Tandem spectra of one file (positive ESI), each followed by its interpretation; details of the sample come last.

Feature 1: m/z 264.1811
intense [50-100%]: [97.0655 [C6H9O+] 123.0809 [C8H11O+]]
moderate [10-50%]: [71.0500 [C4H7O+] 83.0863 [C6H11+] 95.0862 [C7H11+] 99.0447 [C5H7O2+] 99.0810 [C6H11O+] 101.0603 [C5H9O2+] 111.0810 [C7H11O+] 115.0758 [C6H11O2+]]
Result: Likely formula C12H22O5 ([M+NH4]+, ion C12H26NO5+). Observed at 633 s.

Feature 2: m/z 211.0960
intense [50-100%]: [105.0341 [C7H5O+]]
moderate [10-50%]: [109.0653 [C7H9O+] 111.0446 [C6H7O2+] 123.0423 [C5H8NaO2+ (loss of C4H8O2)] 123.0809 [C8H11O+ (loss of CH5NaO3)] 135.0445 151.0756 [C9H11O2+ (loss of H5NaO2)] 153.0550 165.0914 211.0959 [C9H16NaO4+ precursor]]
Result: Likely formula C9H16O4 ([M+Na]+, ion C9H16NaO4+). Observed at 637 s.

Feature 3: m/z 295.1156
intense [50-100%]: [295.1162 [C13H20NaO6+ precursor]]
moderate [10-50%]: [207.0999 [C10H16NaO3+ (loss of C3H4O3)]]
faint [0-10%]: [95.0862 [C7H11+] 97.0654 [C6H9O+] 113.0602 [C6H9O2+] 123.0807 [C8H11O+] 137.0598 [C8H9O2+] 237.1105 [C11H18NaO4+ (loss of C2H2O2)] 249.1104 [C12H18NaO4+ (loss of CH2O2)] 277.1058 [C13H18NaO5+ (loss of H2O)]]
Result: The ion is C13H20NaO6+. Another ion of the same compound would help confirm this. Observed at 638 s.

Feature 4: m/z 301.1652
intense [50-100%]: [97.0654 [C6H9O+]]
moderate [10-50%]: [95.0862 [C7H11+] 101.0604 [C5H9O2+] 109.0654 [C7H9O+] 111.0446 [C6H7O2+] 115.0759 [C6H11O2+] 123.0809 [C8H11O+] 137.0965 [C9H13O+] 159.1169 [C12H15+] 169.0863 [C9H13O3+]]
Result: The ion is C15H25O6+. Observed at 639 s.

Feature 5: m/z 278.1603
intense [50-100%]: [97.0654 [C6H9O+] 115.0759 [C6H11O2+]]
moderate [10-50%]: [57.0345 [C3H5O+] 69.0708 [C5H9+] 101.0603 [C5H9O2+] 109.0654 [C7H9O+] 125.0602 [C7H9O2+] 149.0237 [C8H5O3+] 169.0864 [C9H13O3+]]
faint [0-10%]: [165.0917 [C10H13O2+]]
Result: Likely formula C12H20O6 ([M+NH4]+, ion C12H24NO6+). Observed at 641 s.

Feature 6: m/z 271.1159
intense [50-100%]: [97.0654 [C6H9O+] 107.0860 [C8H11+] 123.0809 [C8H11O+] 125.0965 [C8H13O+] 135.0808 [C9H11O+] 153.0913 [C9H13O2+] 175.1121 177.0915 [C11H13O2+ (loss of H7NaO4)] 195.1021 [C11H15O3+ (loss of H5NaO3)] 197.0792 [C8H14NaO4+ (loss of C3H6O2)]]
Result: The ion is C11H20NaO6+. Another ion of the same compound would help confirm this. Observed at 642 s.

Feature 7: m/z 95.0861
intense [50-100%]: [67.0552 [C5H7+ (loss of C2H4)] 95.0862 [C7H11+ precursor]]
moderate [10-50%]: [55.0552 [C4H7+ (loss of C3H4)] 93.0706]
faint [0-10%]: [53.0397 [C4H5+ (loss of C3H6)] 62.9909 65.0395 [C5H5+ (loss of C2H6)] 68.0505 72.0286 77.0396]
Result: The ion is C7H11+. Observed at 643 s.

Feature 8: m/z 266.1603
intense [50-100%]: [101.0603 [C5H9O2+] 123.0810 [C8H11O+]]
moderate [10-50%]: [57.0345 [C3H5O+] 59.0502 [C3H7O+] 71.0500 [C4H7O+] 97.0656 [C6H9O+] 99.0448 [C5H7O2+] 121.1016 [C9H13+]]
faint [0-10%]: [113.0602 [C6H9O2+] 131.0707 [C6H11O3+]]
Result: Likely formula C11H20O6 ([M+NH4]+, ion C11H24NO6+). Observed at 644 s.

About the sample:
Source given for the study: C57BL/6
Mass spectrometer: Q-Exactive
Study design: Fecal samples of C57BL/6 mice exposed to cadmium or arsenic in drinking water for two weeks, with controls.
Method: nanoLC Q-Exactive positive DDA
Data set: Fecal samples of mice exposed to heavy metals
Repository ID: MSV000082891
